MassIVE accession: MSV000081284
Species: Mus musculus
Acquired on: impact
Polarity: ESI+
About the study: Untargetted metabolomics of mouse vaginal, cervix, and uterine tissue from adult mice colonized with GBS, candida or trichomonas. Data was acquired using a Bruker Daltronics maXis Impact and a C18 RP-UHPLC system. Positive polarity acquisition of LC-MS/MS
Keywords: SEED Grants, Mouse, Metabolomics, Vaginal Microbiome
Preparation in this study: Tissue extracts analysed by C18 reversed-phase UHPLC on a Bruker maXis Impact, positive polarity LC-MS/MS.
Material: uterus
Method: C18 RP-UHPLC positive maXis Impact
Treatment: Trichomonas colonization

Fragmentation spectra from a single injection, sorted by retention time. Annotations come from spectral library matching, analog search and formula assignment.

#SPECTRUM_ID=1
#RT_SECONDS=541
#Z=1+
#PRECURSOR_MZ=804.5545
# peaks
184.074 (999) 146.982 (832)[C2H5NaO4P+]
804.552 (608)[precursor] 621.486 (509)
745.478 (441)[C41H71NaO8P+ (C3H9N lost)] 749.508 (320)
625.516 (317) 622.488 (229)
746.483 (214) 603.535 (135)
599.503 (128) 86.097 (114)[C5H12N+]
747.492 (94)[C41H73NaO8P+ (C3H7N lost)] 623.494 (92)
750.513 (84) 626.521 (79)
604.538 (54) 600.507 (53)
164.992 (49)[C2H7NaO5P+] 782.570 (44)
313.276 (43)[C19H37O3+] 185.077 (36)
601.502 (26) 624.506 (25)
649.520 (24) 723.490 (24)
748.498 (23) 124.999 (21)
Result: The ion is C44H80NNaO8P+. Likely class: Glycerophospholipids. Confidence 0.98.

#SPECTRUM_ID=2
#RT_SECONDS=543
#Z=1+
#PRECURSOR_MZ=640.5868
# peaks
283.264 (999)[C18H35O2+] 640.587 (332)[precursor]
255.234 (316) 311.294 (286)[C20H39O2+]
284.269 (218) 312.299 (69)
256.235 (58)
Result: Best ion formula, uncertain: C39H78NO5+.

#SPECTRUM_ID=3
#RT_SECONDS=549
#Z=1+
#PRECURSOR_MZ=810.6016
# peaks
184.074 (999)[C5H15NO4P+] 808.583 (150)
146.983 (130) 810.599 (97)[precursor]
749.510 (84) 625.516 (72)[C34H74O7P+]
185.078 (52) 750.514 (42)
603.536 (37) 626.519 (27)
604.538 (20)
Result: Ion C46H85NO8P+, likely [M+H]+ of C46H84NO8P; structure open. Confidence 0.94.

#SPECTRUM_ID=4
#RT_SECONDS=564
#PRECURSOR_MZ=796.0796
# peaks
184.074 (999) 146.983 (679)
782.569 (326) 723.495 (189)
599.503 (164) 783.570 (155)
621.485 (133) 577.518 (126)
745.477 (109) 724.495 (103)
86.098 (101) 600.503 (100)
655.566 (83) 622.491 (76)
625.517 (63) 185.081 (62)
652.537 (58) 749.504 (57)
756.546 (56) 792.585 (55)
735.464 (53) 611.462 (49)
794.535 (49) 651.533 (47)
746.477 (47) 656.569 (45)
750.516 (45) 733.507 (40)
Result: Unassigned.

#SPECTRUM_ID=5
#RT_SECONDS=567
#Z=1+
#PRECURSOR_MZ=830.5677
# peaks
830.566 (999)[precursor] 146.983 (836)[C2H5NaO4P+]
647.500 (638) 771.496 (504)[C43H73NaO8P+ (C3H9N lost)]
184.074 (474) 649.515 (438)
773.508 (385) 772.498 (255)
648.503 (205) 774.513 (183)
650.518 (154) 86.097 (140)[C5H12N+]
625.518 (134) 651.531 (105)
627.532 (101)[C39H72NaO4+] 626.527 (82)
775.525 (80)[C43H77NaO8P+ (C3H5N lost)] 164.993 (65)[C2H7NaO5P+]
489.237 (56)[C25H39NaO6P+] 341.304 (56)
339.295 (52) 628.536 (47)
828.543 (41) 650.583 (35)
526.323 (31) 776.526 (29)
808.601 (26) 783.564 (25)
Result: Lipid PC 38:5 (C46H82NO8P, [M+Na]+); chains and positions are not fixed. Confidence 0.93.

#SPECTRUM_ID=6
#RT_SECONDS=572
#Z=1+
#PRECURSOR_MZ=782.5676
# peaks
184.074 (999) 146.983 (799)[C2H5NaO4P+]
782.568 (637)[precursor] 723.494 (349)[C39H73NaO8P+ (C3H9N lost)]
599.501 (333)[C37H68NaO4+] 577.520 (212)
724.498 (168) 780.552 (165)
600.506 (128) 721.477 (107)
597.487 (106) 578.524 (90)
86.097 (85)[C5H12N+] 575.505 (61)
722.482 (56) 598.488 (51)
164.993 (51)[C2H7NaO5P+] 185.077 (42)
725.501 (33) 467.253 (28)
601.509 (26) 576.505 (25)
147.986 (21) 239.237 (21)
125.000 (20)
Result: The ion is C42H82NNaO8P+. Confidence 1.00.

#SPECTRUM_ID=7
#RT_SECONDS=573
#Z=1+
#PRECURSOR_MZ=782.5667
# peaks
184.074 (999) 146.982 (835)[C2H5NaO4P+]
782.567 (693)[precursor] 723.493 (388)[C39H73NaO8P+ (C3H9N lost)]
599.500 (322)[C37H68NaO4+] 780.551 (238)
577.519 (214) 724.498 (174)
597.484 (143) 721.477 (140)
600.504 (135) 86.097 (97)[C5H12N+]
575.505 (82) 578.524 (79)
722.482 (69) 598.489 (67)
164.993 (56)[C2H7NaO5P+] 185.077 (53)
725.502 (35) 601.510 (34)
467.254 (31) 576.510 (27)
147.986 (27) 441.237 (21)
239.238 (21)
Result: The ion is C42H82NNaO8P+. Confidence 1.00.

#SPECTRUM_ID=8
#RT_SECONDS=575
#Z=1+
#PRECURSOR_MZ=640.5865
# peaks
283.264 (999)[C18H35O2+] 311.295 (327)[C20H39O2+]
640.587 (310)[precursor] 255.233 (310)[C16H31O2+]
284.268 (228) 312.298 (75)
256.235 (43) 297.282 (29)
285.276 (21) 265.107 (21)
Result: Best ion formula, uncertain: C39H78NO5+.

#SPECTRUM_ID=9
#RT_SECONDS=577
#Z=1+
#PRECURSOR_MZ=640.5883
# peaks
283.264 (999)[C18H35O2+] 640.588 (401)[precursor]
255.233 (368)[C16H31O2+] 311.294 (335)[C20H39O2+]
284.269 (215) 312.298 (85)
256.236 (53) 285.272 (37)
265.105 (33) 297.278 (29)
Result: Best ion formula, uncertain: C39H78NO5+.

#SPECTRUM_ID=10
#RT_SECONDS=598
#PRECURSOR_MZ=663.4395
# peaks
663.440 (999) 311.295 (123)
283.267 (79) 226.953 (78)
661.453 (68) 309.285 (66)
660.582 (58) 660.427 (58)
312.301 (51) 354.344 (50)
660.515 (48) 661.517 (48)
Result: No annotation.

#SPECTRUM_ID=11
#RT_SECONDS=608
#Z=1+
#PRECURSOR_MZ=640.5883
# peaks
283.264 (999)[C18H35O2+] 311.295 (342)[C20H39O2+]
640.588 (324)[precursor] 255.233 (317)[C16H31O2+]
284.269 (207) 312.298 (86)
256.236 (67) 285.272 (25)
Result: Best ion formula, uncertain: C39H78NO5+.

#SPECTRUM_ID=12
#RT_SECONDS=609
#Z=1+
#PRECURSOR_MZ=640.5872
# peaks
283.264 (999)[C18H35O2+] 255.233 (317)[C16H31O2+]
640.589 (316)[precursor] 311.296 (280)[C20H39O2+]
284.267 (214) 312.298 (71)
256.236 (60) 285.268 (21)
Result: Best ion formula, uncertain: C39H78NO5+.

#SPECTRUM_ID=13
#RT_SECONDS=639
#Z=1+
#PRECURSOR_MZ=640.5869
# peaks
283.264 (999)[C18H35O2+] 640.587 (340)[precursor]
255.232 (305)[C16H31O2+] 311.296 (261)[C20H39O2+]
284.267 (194) 256.234 (71)
312.297 (46) 285.271 (29)
297.281 (21)
Result: Best ion formula, uncertain: C39H78NO5+.

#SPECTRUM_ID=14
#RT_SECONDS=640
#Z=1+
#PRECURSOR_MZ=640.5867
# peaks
283.264 (999)[C18H35O2+] 640.588 (316)[precursor]
311.295 (308)[C20H39O2+] 255.233 (291)[C16H31O2+]
284.267 (205) 312.298 (56)
256.236 (50) 226.950 (22)
Result: Best ion formula, uncertain: C39H78NO5+.

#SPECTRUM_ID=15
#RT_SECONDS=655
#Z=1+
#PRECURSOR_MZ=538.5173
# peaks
264.269 (999)[C18H34N+] 265.273 (202)
129.989 (175) 282.278 (171)
252.269 (108)[C17H34N+] 265.962 (96)
197.977 (48) 520.509 (48)[C34H66NO2+ (H2O lost)]
158.966 (47) 283.282 (44)
226.951 (43) 90.976 (37)
256.265 (29)
Result: [M+H]+ of Cer 18:1;O2/16:0, C34H67NO3 (rule-based lipid annotation).

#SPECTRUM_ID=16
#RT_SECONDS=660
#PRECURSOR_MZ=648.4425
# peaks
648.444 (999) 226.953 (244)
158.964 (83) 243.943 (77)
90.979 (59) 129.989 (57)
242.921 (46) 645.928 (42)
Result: No confident match or formula.

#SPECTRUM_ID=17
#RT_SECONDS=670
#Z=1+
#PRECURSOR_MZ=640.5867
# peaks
283.264 (999)[C18H35O2+] 640.587 (384)[precursor]
311.295 (289)[C20H39O2+] 255.234 (284)[C16H31O2+]
284.268 (214) 312.299 (78)
256.236 (59) 265.964 (24)
Result: Best ion formula, uncertain: C39H78NO5+.

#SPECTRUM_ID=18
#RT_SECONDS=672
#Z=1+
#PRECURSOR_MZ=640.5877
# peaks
283.264 (999)[C18H35O2+] 640.587 (395)[precursor]
255.233 (334)[C16H31O2+] 311.295 (319)[C20H39O2+]
284.267 (185) 312.299 (60)
256.236 (56) 285.269 (28)
269.247 (26)
Result: Best ion formula, uncertain: C39H78NO5+.

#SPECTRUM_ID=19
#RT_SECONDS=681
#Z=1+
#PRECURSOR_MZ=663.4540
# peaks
495.268 (999)[C30H40O4P+] 551.328 (651)[C34H48O4P+]
607.390 (394) 496.270 (326)
439.204 (312)[C26H32O4P+] 552.332 (301)
608.394 (230) 663.454 (200)[precursor]
226.952 (142) 440.206 (77)
553.333 (69) 158.966 (63)
495.202 (58) 363.167 (47)
609.399 (47) 551.259 (42)
Result: Putatively Tris(2,4-di-tert-butylphenyl)phosphate (C42H63O4P, [M+H]+): CC(C)(C)c1ccc(OP(=O)(Oc2ccc(C(C)(C)C)cc2C(C)(C)C)Oc2ccc(C(C)(C)C)cc2C(C)(C)C)c(C(C)(C)C)c1

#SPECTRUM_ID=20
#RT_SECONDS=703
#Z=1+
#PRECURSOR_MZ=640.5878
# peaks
283.264 (999)[C18H35O2+] 640.587 (338)[precursor]
311.296 (312)[C20H39O2+] 255.233 (292)[C16H31O2+]
284.268 (206) 312.299 (73)
256.235 (46)
Result: Best ion formula, uncertain: C39H78NO5+.

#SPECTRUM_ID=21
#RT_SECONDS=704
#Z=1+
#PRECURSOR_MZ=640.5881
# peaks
283.264 (999)[C18H35O2+] 640.588 (385)[precursor]
311.296 (343)[C20H39O2+] 255.233 (265)[C16H31O2+]
284.267 (203) 256.238 (60)
312.298 (59) 285.269 (24)
297.277 (20)
Result: Best ion formula, uncertain: C39H78NO5+.

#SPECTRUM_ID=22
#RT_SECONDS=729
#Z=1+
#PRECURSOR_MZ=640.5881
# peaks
283.264 (999)[C18H35O2+] 640.587 (360)[precursor]
255.233 (317)[C16H31O2+] 311.295 (302)[C20H39O2+]
284.268 (206) 312.298 (69)
256.236 (56) 285.269 (22)
Result: Best ion formula, uncertain: C39H78NO5+.
